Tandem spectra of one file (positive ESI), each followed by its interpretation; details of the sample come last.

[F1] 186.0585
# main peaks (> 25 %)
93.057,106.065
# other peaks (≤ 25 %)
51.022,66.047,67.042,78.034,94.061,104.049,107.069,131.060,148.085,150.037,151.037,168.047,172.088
Ion C8H12NO2S+, likely [M+H]+ of C8H11NO2S; structure open. Class: Pyridines and derivatives. Observed at 226 s.
Peak assignments: 93.057: C6H7N+•; 106.065: C7H8N+ loss of CH4O2S; 150.037: C8H8NS+ loss of 2 H2O

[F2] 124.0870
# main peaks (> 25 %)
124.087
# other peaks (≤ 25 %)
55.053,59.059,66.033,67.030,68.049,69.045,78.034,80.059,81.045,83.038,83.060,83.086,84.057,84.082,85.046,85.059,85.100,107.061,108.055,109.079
The ion is C6H10N3+. Observed at 231 s.
Peak assignments: 68.049: C4H6N+ loss of C2H4N2; 69.045: C3H5N2+ loss of C3H5N; 78.034: C5H4N+ loss of CH6N2; 81.045: C4H5N2+ loss of C2H5N; 83.060: C4H7N2+ loss of C2H3N; 107.061: C6H7N2+ loss of NH3; 108.055: C5H6N3+ loss of CH4; 124.087: C6H10N3+ precursor

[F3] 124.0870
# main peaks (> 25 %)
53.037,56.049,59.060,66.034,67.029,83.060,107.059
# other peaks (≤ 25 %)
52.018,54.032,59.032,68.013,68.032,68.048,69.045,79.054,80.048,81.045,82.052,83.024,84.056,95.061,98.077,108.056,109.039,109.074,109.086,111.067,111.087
The ion is C6H10N3+. Class: Diazines. Observed at 231 s.
Peak assignments: 52.018: C3H2N+ loss of C3H8N2; 56.049: C3H6N+ loss of C3H4N2; 59.060: C2H7N2+ loss of C4H3N; 66.034: C4H4N+ loss of C2H6N2; 67.029: C3H3N2+ loss of C3H7N; 69.045: C3H5N2+ loss of C3H5N; 83.060: C4H7N2+ loss of C2H3N; 84.056: C3H6N3+ loss of C3H4; 95.061: C5H7N2+ loss of CH3N; 107.059: C6H7N2+ loss of NH3; 108.056: C5H6N3+ loss of CH4

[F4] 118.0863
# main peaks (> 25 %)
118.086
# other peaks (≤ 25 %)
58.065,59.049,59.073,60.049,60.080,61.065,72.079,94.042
The ion is C5H12NO2+. Observed at 236 s.
Peak assignments: 58.065: C3H8N+ loss of C2H4O2; 59.049: C3H7O+ loss of C2H5NO; 60.080: C3H10N+ loss of C2H2O2; 61.065: C3H9O+ loss of C2H3NO; 118.086: C5H12NO2+ precursor
Chance of each structure for C5H12NO2 [M]+: methoxycarbonyl(trimethyl)azanium, COC(=O)[N+](C)(C)C (0.26); C[N+](C)(C)COC=O (in silico) (0.04); none of these (0.70)

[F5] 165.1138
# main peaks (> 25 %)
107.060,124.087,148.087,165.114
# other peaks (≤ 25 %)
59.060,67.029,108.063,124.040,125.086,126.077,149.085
The ion is C8H13N4+. Observed at 241 s.
Peak assignments: 107.060: C6H7N2+ loss of C2H6N2; 124.087: C6H10N3+ loss of C2H3N; 148.087: C8H10N3+ loss of NH3; 165.114: C8H13N4+ precursor

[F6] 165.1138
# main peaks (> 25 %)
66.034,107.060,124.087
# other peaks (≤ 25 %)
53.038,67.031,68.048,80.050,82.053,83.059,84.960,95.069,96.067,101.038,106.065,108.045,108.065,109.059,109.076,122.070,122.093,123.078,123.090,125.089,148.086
The ion is C8H13N4+. Observed at 242 s.
Peak assignments: 53.038: C4H5+; 66.034: C4H4N+ loss of C4H9N3; 80.050: C5H6N+ loss of C3H7N3; 83.059: C4H7N2+ loss of C4H6N2; 107.060: C6H7N2+ loss of C2H6N2; 109.076: C6H9N2+ loss of C2H4N2; 123.078: C6H9N3+•; 124.087: C6H10N3+ loss of C2H3N; 148.086: C8H10N3+ loss of NH3

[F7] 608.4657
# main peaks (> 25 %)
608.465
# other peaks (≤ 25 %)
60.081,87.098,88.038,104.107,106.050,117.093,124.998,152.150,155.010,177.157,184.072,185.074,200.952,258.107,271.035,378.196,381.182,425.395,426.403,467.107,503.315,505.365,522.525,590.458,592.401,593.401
[M+H]+ of LPC 24:0, C32H66NO7P (rule-based lipid annotation). Observed at 246 s.
Peak assignments: 60.081: C3H10N+; 104.107: C5H14NO+; 106.050: C3H8NO3+; 155.010: C3H8O5P+; 184.072: C5H15NO4P+; 505.365: C27H54O6P+; 608.465: C32H67NO7P+ precursor

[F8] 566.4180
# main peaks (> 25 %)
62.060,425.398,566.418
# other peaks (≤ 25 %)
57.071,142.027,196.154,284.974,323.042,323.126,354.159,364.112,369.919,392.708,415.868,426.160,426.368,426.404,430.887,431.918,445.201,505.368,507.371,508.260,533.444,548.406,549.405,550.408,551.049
LPE 24:0, C29H60NO7P, [M+H]+; lysophosphatidylethanolamine by its class-specific fragments. Observed at 249 s.
Peak assignments: 57.071: C4H9+; 62.060: C2H8NO+; 142.027: C2H9NO4P+; 425.398: C27H53O3+; 548.406: C29H59NO6P+ loss of H2O; 566.418: C29H61NO7P+ precursor

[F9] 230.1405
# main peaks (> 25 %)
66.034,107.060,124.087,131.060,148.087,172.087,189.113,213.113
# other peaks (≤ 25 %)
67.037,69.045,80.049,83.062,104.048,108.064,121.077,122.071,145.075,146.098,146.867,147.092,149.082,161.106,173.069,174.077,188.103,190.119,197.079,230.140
The ion is C12H16N5+. Observed at 251 s.
Peak assignments: 66.034: C4H4N+; 69.045: C3H5N2+; 80.049: C5H6N+; 107.060: C6H7N2+; 122.071: C6H8N3+; 124.087: C6H10N3+; 131.060: C8H7N2+ loss of C4H9N3; 145.075: C9H9N2+ loss of C3H7N3; 147.092: C9H11N2+ loss of C3H5N3; 148.087: C8H10N3+ loss of C4H6N2; 149.082: C7H9N4+ loss of C5H7N; 172.087: C10H10N3+ loss of C2H6N2; 174.077: C8H8N5+ loss of C4H8; 189.113: C10H13N4+ loss of C2H3N; 213.113: C12H13N4+ loss of NH3; 230.140: C12H16N5+ precursor

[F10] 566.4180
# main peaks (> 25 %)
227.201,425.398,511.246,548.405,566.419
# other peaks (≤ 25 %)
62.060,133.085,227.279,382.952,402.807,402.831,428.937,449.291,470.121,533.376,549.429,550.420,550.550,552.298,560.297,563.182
Lipid: LPE 24:0 (C29H60NO7P, [M+H]+). Observed at 252 s.
Peak assignments: 62.060: C2H8NO+; 227.201: C14H27O2+; 425.398: C27H53O3+; 566.419: C29H61NO7P+ precursor

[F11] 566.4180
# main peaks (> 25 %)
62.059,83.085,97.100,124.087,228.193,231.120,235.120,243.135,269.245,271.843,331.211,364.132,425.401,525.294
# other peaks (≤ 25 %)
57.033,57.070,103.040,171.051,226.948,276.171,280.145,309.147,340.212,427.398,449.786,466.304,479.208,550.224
Level 3: LPE 24:0 | C29H60NO7P | [M+H]+. Observed at 252 s.
Peak assignments: 57.033: C3H5O+; 57.070: C4H9+; 62.059: C2H8NO+; 83.085: C6H11+; 97.100: C7H13+; 235.120: C13H17NO3+•; 243.135: C9H24O5P+; 276.171: C17H24O3+•; 309.147: C13H26O6P+

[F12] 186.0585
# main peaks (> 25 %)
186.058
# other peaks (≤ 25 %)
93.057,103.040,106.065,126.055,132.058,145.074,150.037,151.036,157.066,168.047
Ion C8H12NO2S+, likely [M+H]+ of C8H11NO2S; structure open. Observed at 257 s.
Peak assignments: 93.057: C6H7N+•; 106.065: C7H8N+ loss of CH4O2S; 126.055: C6H8NO2+ loss of C2H4S; 150.037: C8H8NS+ loss of 2 H2O; 168.047: C8H10NOS+ loss of H2O; 186.058: C8H12NO2S+ precursor

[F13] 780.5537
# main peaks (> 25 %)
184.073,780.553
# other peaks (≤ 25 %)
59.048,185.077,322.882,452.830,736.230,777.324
PC 36:5, C44H78NO8P, [M+H]+; phosphatidylcholine by its class-specific fragments. Observed at 257 s.
Peak assignments: 184.073: C5H15NO4P+; 780.553: C44H79NO8P+ precursor

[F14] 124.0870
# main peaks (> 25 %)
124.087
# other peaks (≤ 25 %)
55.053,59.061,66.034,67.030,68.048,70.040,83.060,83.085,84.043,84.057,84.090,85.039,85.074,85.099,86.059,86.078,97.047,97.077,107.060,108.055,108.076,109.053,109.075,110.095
The ion is C6H10N3+. Observed at 259 s.
Peak assignments: 59.061: C2H7N2+ loss of C4H3N; 66.034: C4H4N+ loss of C2H6N2; 67.030: C3H3N2+ loss of C3H7N; 83.060: C4H7N2+ loss of C2H3N; 107.060: C6H7N2+ loss of NH3; 108.055: C5H6N3+ loss of CH4; 124.087: C6H10N3+ precursor

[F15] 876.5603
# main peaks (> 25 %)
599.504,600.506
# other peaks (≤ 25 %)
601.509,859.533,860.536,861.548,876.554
PI 36:4, C45H79O13P, [M+NH4]+; phosphatidylinositol by its class-specific fragments. Observed at 261 s.
Peak assignments: 599.504: C39H67O4+; 859.533: C45H80O13P+ loss of NH3; 876.554: C45H83NO13P+ precursor

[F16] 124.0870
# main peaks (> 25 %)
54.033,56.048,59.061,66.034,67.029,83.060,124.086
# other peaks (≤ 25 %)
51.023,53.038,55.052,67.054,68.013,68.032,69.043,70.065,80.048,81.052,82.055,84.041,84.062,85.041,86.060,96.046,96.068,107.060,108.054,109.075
The ion is C6H10N3+. Class: Diazines. Observed at 262 s.
Peak assignments: 51.023: C4H3+ loss of C2H7N3; 53.038: C4H5+ loss of C2H5N3; 54.033: C3H4N+ loss of C3H6N2; 59.061: C2H7N2+ loss of C4H3N; 66.034: C4H4N+ loss of C2H6N2; 67.029: C3H3N2+ loss of C3H7N; 67.054: C5H7+ loss of CH3N3; 70.065: C4H8N+ loss of C2H2N2; 83.060: C4H7N2+ loss of C2H3N; 107.060: C6H7N2+ loss of NH3; 124.086: C6H10N3+ precursor

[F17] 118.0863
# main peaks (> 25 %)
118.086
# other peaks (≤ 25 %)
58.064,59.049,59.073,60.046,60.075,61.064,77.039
The ion is C5H12NO2+. Observed at 268 s.
Peak assignments: 58.064: C3H8N+ loss of C2H4O2; 59.049: C3H7O+ loss of C2H5NO; 61.064: C3H9O+ loss of C2H3NO; 118.086: C5H12NO2+ precursor
Chance of each structure for C5H12NO2 [M]+: methoxycarbonyl(trimethyl)azanium, COC(=O)[N+](C)(C)C (0.26); C[N+](C)(C)COC=O (in silico) (0.04); none of these (0.70)

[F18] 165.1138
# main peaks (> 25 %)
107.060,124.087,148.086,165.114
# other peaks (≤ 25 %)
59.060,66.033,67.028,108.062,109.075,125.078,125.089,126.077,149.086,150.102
The ion is C8H13N4+. Observed at 270 s.
Peak assignments: 59.060: C2H7N2+; 66.033: C4H4N+ loss of C4H9N3; 107.060: C6H7N2+ loss of C2H6N2; 124.087: C6H10N3+ loss of C2H3N; 148.086: C8H10N3+ loss of NH3; 165.114: C8H13N4+ precursor

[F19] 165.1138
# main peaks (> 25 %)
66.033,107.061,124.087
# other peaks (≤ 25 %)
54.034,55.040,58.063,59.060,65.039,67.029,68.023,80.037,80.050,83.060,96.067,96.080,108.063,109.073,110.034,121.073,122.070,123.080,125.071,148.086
The ion is C8H13N4+. Observed at 270 s.
Peak assignments: 54.034: C3H4N+; 59.060: C2H7N2+; 65.039: C5H5+; 66.033: C4H4N+ loss of C4H9N3; 67.029: C3H3N2+ loss of C5H10N2; 80.050: C5H6N+ loss of C3H7N3; 83.060: C4H7N2+ loss of C4H6N2; 96.080: C6H10N+ loss of C2H3N3; 107.061: C6H7N2+ loss of C2H6N2; 123.080: C6H9N3+•; 124.087: C6H10N3+ loss of C2H3N

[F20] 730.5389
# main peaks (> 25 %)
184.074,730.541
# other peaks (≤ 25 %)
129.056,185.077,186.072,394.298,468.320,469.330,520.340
Level 3: PC 32:2 | C40H76NO8P | [M+H]+. Sum composition; the individual chains are not resolved. Observed at 270 s.
Peak assignments: 184.074: C5H15NO4P+; 469.330: C23H50O7P+; 730.541: C40H77NO8P+ precursor

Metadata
Species: Mus musculus
Material: gastric corpus isolated glands
Method: lipidomics CSH positive MS/MS
Data set: Metabolomics Workbench ST000354 - GNPS - Metabolite comparison of mouse gastric tissue and glands
Tags: Metabolomics Workbench, ST000354
